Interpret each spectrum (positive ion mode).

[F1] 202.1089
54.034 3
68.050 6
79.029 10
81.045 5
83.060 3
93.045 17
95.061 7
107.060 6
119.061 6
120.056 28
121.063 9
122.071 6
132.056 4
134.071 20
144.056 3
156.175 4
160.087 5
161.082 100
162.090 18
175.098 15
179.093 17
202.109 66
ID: The ion is C10H12N5+. Estimated probability 0.99. Observed at 5.0 min.
Fragment ions: 202.109 precursor; 175.098 C9H11N4+ loss of HCN; 162.090 C8H10N4+•; 161.082 C8H9N4+ loss of C2H3N; 160.087 C9H10N3+ loss of CH2N2; 134.071 C7H8N3+ loss of C3H4N2; 132.056 C7H6N3+ loss of C3H6N2; 122.071 C6H8N3+ loss of C4H4N2; 120.056 C6H6N3+ loss of C4H6N2; 119.061 C7H7N2+ loss of C3H5N3; 107.060 C6H7N2+ loss of C4H5N3; 95.061 C5H7N2+; 93.045 C5H5N2+; 81.045 C4H5N2+; 79.029 C4H3N2+; 68.050 C4H6N+

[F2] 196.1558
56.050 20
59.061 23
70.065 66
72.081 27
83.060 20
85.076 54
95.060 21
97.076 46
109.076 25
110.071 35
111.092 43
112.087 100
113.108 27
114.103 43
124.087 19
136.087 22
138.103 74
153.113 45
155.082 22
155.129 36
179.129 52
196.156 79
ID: The ion is C9H18N5+. Estimated probability 0.98. Observed at 5.0 min.
Fragment ions: 196.156 precursor; 179.129 C9H15N4+ loss of NH3; 155.129 C7H15N4+ loss of C2H3N; 153.113 C7H13N4+ loss of C2H5N; 138.103 C7H12N3+ loss of C2H6N2; 136.087 C7H10N3+ loss of C2H8N2; 124.087 C6H10N3+ loss of C3H8N2; 114.103 C5H12N3+ loss of C4H6N2; 113.108 C6H13N2+ loss of C3H5N3; 112.087 C5H10N3+ loss of C4H8N2; 111.092 C6H11N2+ loss of C3H7N3; 110.071 C5H8N3+ loss of C4H10N2; 109.076 C6H9N2+ loss of C3H9N3; 97.076 C5H9N2+ loss of C4H9N3; 95.060 C5H7N2+; 85.076 C4H9N2+; 83.060 C4H7N2+; 72.081 C4H10N+; 70.065 C4H8N+; 59.061 C2H7N2+; 56.050 C3H6N+

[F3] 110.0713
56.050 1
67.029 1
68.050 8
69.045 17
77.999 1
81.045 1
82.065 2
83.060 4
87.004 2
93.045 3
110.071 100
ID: The ion is C5H8N3+. Estimated probability 1.00. Observed at 5.1 min.
Fragment ions: 110.071 precursor; 93.045 C5H5N2+ loss of NH3; 83.060 C4H7N2+ loss of HCN; 81.045 C4H5N2+ loss of CH3N; 69.045 C3H5N2+ loss of C2H3N; 68.050 C4H6N+ loss of CH2N2; 67.029 C3H3N2+ loss of C2H5N; 56.050 C3H6N+ loss of C2H2N2

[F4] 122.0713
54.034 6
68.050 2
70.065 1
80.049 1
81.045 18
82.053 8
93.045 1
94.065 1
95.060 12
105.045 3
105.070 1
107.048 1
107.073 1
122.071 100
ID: The ion is C6H8N3+. Estimated probability 1.00. Observed at 5.1 min.
Fragment ions: 122.071 precursor; 105.045 C6H5N2+ loss of NH3; 95.060 C5H7N2+ loss of HCN; 81.045 C4H5N2+ loss of C2H3N; 80.049 C5H6N+ loss of CH2N2; 68.050 C4H6N+ loss of C2H2N2; 54.034 C3H4N+ loss of C3H4N2

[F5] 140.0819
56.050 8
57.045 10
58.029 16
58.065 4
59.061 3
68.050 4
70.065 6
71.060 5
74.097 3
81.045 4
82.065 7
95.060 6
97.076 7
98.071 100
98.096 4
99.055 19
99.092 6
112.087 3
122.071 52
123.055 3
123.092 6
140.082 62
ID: Ion C6H10N3O+, likely [M+H]+ of C6H9N3O; structure open. Estimated probability 0.84. Observed at 5.0 min.
Fragment ions: 140.082 precursor; 122.071 C6H8N3+ loss of H2O; 99.055 C4H7N2O+ loss of C2H3N; 98.071 C4H8N3+ loss of C2H2O; 97.076 C5H9N2+ loss of HNCO; 95.060 C5H7N2+ loss of CH3NO; 82.065 C5H8N+ loss of CH2N2O; 71.060 C3H7N2+ loss of C3H3NO; 70.065 C4H8N+ loss of C2H2N2O; 68.050 C4H6N+ loss of C2H4N2O; 58.065 C3H8N+ loss of C3H2N2O; 58.029 C2H4NO+ loss of C4H6N2; 57.045 C2H5N2+ loss of C4H5NO; 56.050 C3H6N+ loss of C3H4N2O

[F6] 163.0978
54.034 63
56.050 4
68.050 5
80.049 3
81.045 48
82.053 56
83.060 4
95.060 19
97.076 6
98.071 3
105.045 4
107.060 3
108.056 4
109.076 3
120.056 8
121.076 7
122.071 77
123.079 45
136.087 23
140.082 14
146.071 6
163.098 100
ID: The ion is C8H11N4+. Estimated probability 1.00. Observed at 5.1 min.
Fragment ions: 163.098 precursor; 146.071 C8H8N3+ loss of NH3; 136.087 C7H10N3+ loss of HCN; 123.079 C6H9N3+•; 122.071 C6H8N3+ loss of C2H3N; 121.076 C7H9N2+ loss of CH2N2; 120.056 C6H6N3+ loss of C2H5N; 108.056 C5H6N3+ loss of C3H5N; 107.060 C6H7N2+ loss of C2H4N2; 105.045 C6H5N2+ loss of C2H6N2; 97.076 C5H9N2+ loss of C3H2N2; 95.060 C5H7N2+ loss of C3H4N2; 83.060 C4H7N2+ loss of C4H4N2; 81.045 C4H5N2+ loss of C4H6N2; 68.050 C4H6N+ loss of C4H5N3; 56.050 C3H6N+; 54.034 C3H4N+

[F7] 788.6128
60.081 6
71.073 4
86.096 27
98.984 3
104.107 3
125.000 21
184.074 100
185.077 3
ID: phosphatidylcholine; PC 36:1; C44H86NO8P; [M+H]+. Observed at 5.0 min.
Fragment ions: 184.074 C5H15NO4P+; 125.000 C2H6O4P+; 86.096 C5H12N+; 60.081 C3H10N+

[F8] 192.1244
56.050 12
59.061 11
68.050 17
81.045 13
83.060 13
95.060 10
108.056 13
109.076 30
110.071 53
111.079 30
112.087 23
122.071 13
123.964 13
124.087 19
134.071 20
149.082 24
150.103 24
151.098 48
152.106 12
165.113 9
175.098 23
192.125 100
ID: The ion is C9H14N5+. Estimated probability 1.00. Observed at 5.1 min.
Fragment ions: 192.125 precursor; 175.098 C9H11N4+ loss of NH3; 165.113 C8H13N4+ loss of HCN; 152.106 C7H12N4+•; 151.098 C7H11N4+ loss of C2H3N; 150.103 C8H12N3+ loss of CH2N2; 149.082 C7H9N4+ loss of C2H5N; 134.071 C7H8N3+ loss of C2H6N2; 124.087 C6H10N3+ loss of C3H4N2; 122.071 C6H8N3+ loss of C3H6N2; 112.087 C5H10N3+ loss of C4H4N2; 110.071 C5H8N3+ loss of C4H6N2; 109.076 C6H9N2+ loss of C3H5N3; 108.056 C5H6N3+ loss of C4H8N2; 95.060 C5H7N2+ loss of C4H7N3; 83.060 C4H7N2+; 81.045 C4H5N2+; 68.050 C4H6N+; 59.061 C2H7N2+; 56.050 C3H6N+

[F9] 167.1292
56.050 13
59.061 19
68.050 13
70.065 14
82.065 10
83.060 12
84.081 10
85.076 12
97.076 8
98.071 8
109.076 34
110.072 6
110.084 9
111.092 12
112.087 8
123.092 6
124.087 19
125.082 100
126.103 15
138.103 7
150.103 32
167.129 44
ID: The ion is C8H15N4+. Estimated probability 1.00. Observed at 5.0 min.
Fragment ions: 167.129 precursor; 150.103 C8H12N3+ loss of NH3; 138.103 C7H12N3+ loss of CH3N; 126.103 C6H12N3+ loss of C2H3N; 125.082 C5H9N4+ loss of C3H6; 124.087 C6H10N3+ loss of C2H5N; 123.092 C7H11N2+ loss of CH4N2; 112.087 C5H10N3+ loss of C3H5N; 111.092 C6H11N2+ loss of C2H4N2; 110.072 C5H8N3+ loss of C3H7N; 109.076 C6H9N2+ loss of C2H6N2; 98.071 C4H8N3+ loss of C4H7N; 97.076 C5H9N2+ loss of C3H6N2; 85.076 C4H9N2+ loss of C4H6N2; 84.081 C5H10N+ loss of C3H5N3; 83.060 C4H7N2+ loss of C4H8N2; 82.065 C5H8N+ loss of C3H7N3; 70.065 C4H8N+ loss of C4H7N3; 68.050 C4H6N+ loss of C4H9N3; 59.061 C2H7N2+; 56.050 C3H6N+

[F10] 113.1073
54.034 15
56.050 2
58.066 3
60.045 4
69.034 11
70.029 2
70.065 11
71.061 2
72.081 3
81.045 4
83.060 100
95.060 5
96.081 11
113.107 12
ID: The ion is C6H13N2+. Estimated probability 1.00. Observed at 5.0 min.
Fragment ions: 113.107 precursor; 96.081 C6H10N+ loss of NH3; 83.060 C4H7N2+ loss of C2H6; 70.065 C4H8N+ loss of C2H5N; 54.034 C3H4N+ loss of C3H9N

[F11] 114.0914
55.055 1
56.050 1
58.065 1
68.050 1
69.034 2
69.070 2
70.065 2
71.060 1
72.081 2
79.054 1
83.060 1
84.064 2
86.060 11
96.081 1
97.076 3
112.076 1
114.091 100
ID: The ion is C6H12NO+. Estimated probability 1.00. Observed at 5.1 min.
Fragment ions: 114.091 precursor; 96.081 C6H10N+ loss of H2O; 86.060 C4H8NO+ loss of C2H4; 79.054 C6H7+ loss of H2O + NH3; 72.081 C4H10N+ loss of C2H2O; 70.065 C4H8N+ loss of C2H4O; 69.070 C5H9+ loss of CH3NO; 69.034 C4H5O+ loss of C2H7N; 68.050 C4H6N+ loss of C2H6O; 58.065 C3H8N+ loss of C3H4O; 56.050 C3H6N+ loss of C3H6O; 55.055 C4H7+ loss of C2H5NO

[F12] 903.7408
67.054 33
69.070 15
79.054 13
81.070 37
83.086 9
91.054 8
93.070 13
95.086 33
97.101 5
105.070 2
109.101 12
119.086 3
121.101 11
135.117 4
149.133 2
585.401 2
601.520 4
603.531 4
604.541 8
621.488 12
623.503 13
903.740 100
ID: Ion C57H100NaO6+, likely [M+Na]+ of C57H100O6; structure open. Class: Glycerolipids. Estimated probability 0.92. Observed at 5.0 min.
Fragment ions: 903.740 precursor; 603.531 C37H72NaO4+; 601.520 C39H69O4+; 149.133 C11H17+; 135.117 C10H15+; 121.101 C9H13+; 119.086 C9H11+; 109.101 C8H13+; 105.070 C8H9+; 97.101 C7H13+; 95.086 C7H11+; 93.070 C7H9+; 91.054 C7H7+; 83.086 C6H11+; 81.070 C6H9+; 79.054 C6H7+; 69.070 C5H9+; 67.054 C5H7+

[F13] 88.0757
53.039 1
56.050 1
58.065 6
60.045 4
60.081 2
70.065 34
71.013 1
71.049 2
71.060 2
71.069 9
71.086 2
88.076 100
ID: Ion C4H10NO+, likely [M+H]+ of C4H9NO; structure open. Estimated probability 0.98. Observed at 5.0 min.
Possible structures for C4H9NO [M+H]+ (probability): 2-(1-Aziridinyl)ethanol, OCCN1CC1 9%; pyrrolidin-3-ol, OC1CCNC1 4%; none of these 87%
Fragment ions: 88.076 precursor; 71.049 C4H7O+ loss of NH3; 70.065 C4H8N+ loss of H2O; 60.081 C3H10N+ loss of CO; 60.045 C2H6NO+ loss of C2H4; 58.065 C3H8N+ loss of CH2O

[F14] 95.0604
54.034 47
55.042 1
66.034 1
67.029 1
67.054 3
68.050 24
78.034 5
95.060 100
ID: The ion is C5H7N2+. Estimated probability 1.00. Observed at 5.0 min.
Fragment ions: 95.060 precursor; 78.034 C5H4N+ loss of NH3; 68.050 C4H6N+ loss of HCN; 54.034 C3H4N+ loss of C2H3N

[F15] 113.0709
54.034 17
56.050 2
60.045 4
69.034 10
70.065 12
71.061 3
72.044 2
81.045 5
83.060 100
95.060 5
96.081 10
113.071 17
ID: The ion is C5H9N2O+. Estimated probability 1.00. Observed at 5.1 min.
Fragment ions: 113.071 precursor; 95.060 C5H7N2+ loss of H2O; 83.060 C4H7N2+ loss of CH2O; 81.045 C4H5N2+ loss of CH4O; 70.065 C4H8N+ loss of HNCO; 69.034 C4H5O+ loss of CH4N2; 54.034 C3H4N+ loss of C2H5NO

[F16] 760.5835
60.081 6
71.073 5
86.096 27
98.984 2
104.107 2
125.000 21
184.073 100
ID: phosphatidylcholine; PC 34:1; C42H82NO8P; [M+H]+. Sum composition; the individual chains are not resolved. Observed at 5.0 min.
Fragment ions: 184.073 C5H15NO4P+; 125.000 C2H6O4P+; 86.096 C5H12N+; 60.081 C3H10N+

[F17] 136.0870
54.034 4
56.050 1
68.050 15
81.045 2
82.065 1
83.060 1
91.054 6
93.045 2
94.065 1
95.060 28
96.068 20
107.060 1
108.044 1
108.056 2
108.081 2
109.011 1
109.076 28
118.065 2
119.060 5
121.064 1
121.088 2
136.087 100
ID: The ion is C7H10N3+. Estimated probability 1.00. Observed at 5.0 min.
Fragment ions: 136.087 precursor; 119.060 C7H7N2+ loss of NH3; 109.076 C6H9N2+ loss of HCN; 108.056 C5H6N3+ loss of C2H4; 107.060 C6H7N2+ loss of CH3N; 95.060 C5H7N2+ loss of C2H3N; 94.065 C6H8N+ loss of CH2N2; 93.045 C5H5N2+ loss of C2H5N; 83.060 C4H7N2+ loss of C3H3N; 81.045 C4H5N2+ loss of C3H5N; 68.050 C4H6N+ loss of C3H4N2; 56.050 C3H6N+ loss of C4H4N2; 54.034 C3H4N+ loss of C4H6N2

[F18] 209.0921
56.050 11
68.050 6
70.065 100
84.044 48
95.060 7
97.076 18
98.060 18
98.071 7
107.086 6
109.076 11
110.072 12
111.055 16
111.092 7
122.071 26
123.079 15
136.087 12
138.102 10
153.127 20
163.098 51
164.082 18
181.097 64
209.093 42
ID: The ion is C10H13N2O3+. Estimated probability 0.93. Observed at 5.1 min.
Fragment ions: 209.093 precursor; 181.097 C9H13N2O2+ loss of CO; 111.092 C6H11N2+ loss of C4H2O3; 111.055 C5H7N2O+ loss of C5H6O2; 109.076 C6H9N2+; 107.086 C8H11+; 98.060 C5H8NO+; 97.076 C5H9N2+; 95.060 C5H7N2+; 84.044 C4H6NO+; 70.065 C4H8N+; 68.050 C4H6N+; 56.050 C3H6N+

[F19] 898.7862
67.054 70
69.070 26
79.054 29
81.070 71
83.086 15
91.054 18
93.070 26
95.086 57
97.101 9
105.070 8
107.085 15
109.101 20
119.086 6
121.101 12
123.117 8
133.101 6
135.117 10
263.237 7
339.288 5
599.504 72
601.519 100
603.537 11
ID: triacylglycerol; TG 54:5; C57H100O6; [M+NH4]+. Observed at 5.1 min.
Fragment ions: 603.537 C39H71O4+; 601.519 C39H69O4+; 599.504 C39H67O4+; 263.237 C18H31O+; 135.117 C10H15+; 133.101 C10H13+; 123.117 C9H15+; 121.101 C9H13+; 119.086 C9H11+; 109.101 C8H13+; 107.085 C8H11+; 105.070 C8H9+; 97.101 C7H13+; 95.086 C7H11+; 93.070 C7H9+; 91.054 C7H7+; 83.086 C6H11+; 81.070 C6H9+; 79.054 C6H7+; 69.070 C5H9+; 67.054 C5H7+

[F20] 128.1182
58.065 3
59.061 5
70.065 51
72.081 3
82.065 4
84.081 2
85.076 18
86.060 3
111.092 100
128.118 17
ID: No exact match. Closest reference: 1-Methylhistamine, Cn1cnc(CCN)c1 ([M+H]+ 126.1026), shifted by +2.0157 (+H2). Ion C6H14N3+, neutral C6H13N3. The link is tentative. Observed at 5.0 min.
Fragment ions: 128.118 precursor; 111.092 C6H11N2+ loss of NH3; 84.081 C5H10N+ loss of CH4N2; 82.065 C5H8N+ loss of CH6N2; 70.065 C4H8N+ loss of C2H6N2; 58.065 C3H8N+ loss of C3H6N2

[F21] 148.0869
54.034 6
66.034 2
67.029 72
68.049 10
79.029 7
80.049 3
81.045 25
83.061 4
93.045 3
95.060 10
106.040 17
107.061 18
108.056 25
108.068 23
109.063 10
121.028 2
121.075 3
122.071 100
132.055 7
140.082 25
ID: Tentative composition C8H10N3+. Estimated probability 0.61. Observed at 5.0 min.
Fragment ions: 132.055 C7H6N3+ loss of CH4; 122.071 C6H8N3+ loss of C2H2; 108.068 C6H8N2+•; 108.056 C5H6N3+ loss of C3H4; 107.061 C6H7N2+ loss of C2H3N; 106.040 C5H4N3+ loss of C3H6; 95.060 C5H7N2+ loss of C3H3N; 83.061 C4H7N2+ loss of C4H3N; 81.045 C4H5N2+ loss of C4H5N; 79.029 C4H3N2+ loss of C4H7N; 68.049 C4H6N+ loss of C4H4N2; 67.029 C3H3N2+ loss of C5H7N; 54.034 C3H4N+ loss of C5H6N2

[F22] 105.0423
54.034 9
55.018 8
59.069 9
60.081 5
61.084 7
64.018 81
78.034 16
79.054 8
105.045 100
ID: The ion is C6H5N2+. Estimated probability 0.91. Observed at 5.0 min.
Fragment ions: 105.045 precursor; 78.034 C5H4N+ loss of HCN; 64.018 C4H2N+ loss of C2H3N

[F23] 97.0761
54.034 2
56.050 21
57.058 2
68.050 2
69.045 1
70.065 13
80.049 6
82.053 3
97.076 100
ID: The ion is C5H9N2+. Estimated probability 1.00. Observed at 5.1 min.
Fragment ions: 97.076 precursor; 80.049 C5H6N+ loss of NH3; 70.065 C4H8N+ loss of HCN; 69.045 C3H5N2+ loss of C2H4; 68.050 C4H6N+ loss of CH3N; 56.050 C3H6N+ loss of C2H3N; 54.034 C3H4N+ loss of C2H5N

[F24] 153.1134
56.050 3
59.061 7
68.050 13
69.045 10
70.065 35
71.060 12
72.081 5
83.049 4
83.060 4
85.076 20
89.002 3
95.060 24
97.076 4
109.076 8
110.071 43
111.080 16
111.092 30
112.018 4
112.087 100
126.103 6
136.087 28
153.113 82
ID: The ion is C7H13N4+. Estimated probability 1.00. Observed at 5.0 min.
Fragment ions: 153.113 precursor; 136.087 C7H10N3+ loss of NH3; 126.103 C6H12N3+ loss of HCN; 112.087 C5H10N3+ loss of C2H3N; 111.092 C6H11N2+ loss of CH2N2; 110.071 C5H8N3+ loss of C2H5N; 109.076 C6H9N2+ loss of CH4N2; 95.060 C5H7N2+ loss of C2H6N2; 85.076 C4H9N2+ loss of C3H4N2; 72.081 C4H10N+ loss of C3H3N3; 71.060 C3H7N2+ loss of C4H6N2; 70.065 C4H8N+ loss of C3H5N3; 69.045 C3H5N2+ loss of C4H8N2; 68.050 C4H6N+ loss of C3H7N3; 59.061 C2H7N2+ loss of C5H6N2

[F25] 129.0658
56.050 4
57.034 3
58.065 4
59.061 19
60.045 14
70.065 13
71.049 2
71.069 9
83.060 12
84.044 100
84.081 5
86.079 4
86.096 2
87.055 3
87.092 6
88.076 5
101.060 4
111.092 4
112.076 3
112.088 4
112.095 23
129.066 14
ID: The ion is C5H9N2O2+. Class: Carboxylic acids and derivatives. Estimated probability 1.00. Observed at 5.1 min.
Possible structures for C5H10N2O3 [M+H-H2O]+ (probability): Glutamine, NC(=O)CCC(N)C(=O)O 31%; 2-acetamido-3-aminopropanoic acid, CC(=O)NC(CN)C(=O)O 14%; CC(=O)NCC(N)C(=O)O 6%; none of these 49%
Fragment ions: 129.066 precursor; 84.044 C4H6NO+ loss of CH3NO; 83.060 C4H7N2+ loss of CH2O2; 70.065 C4H8N+ loss of CHNO2; 60.045 C2H6NO+ loss of C3H3NO; 59.061 C2H7N2+ loss of C3H2O2

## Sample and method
Acquired on: Q Exactive
This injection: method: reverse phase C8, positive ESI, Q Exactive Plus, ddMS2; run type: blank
Data set: Mice GIMap Large-Intestine Positive
Repository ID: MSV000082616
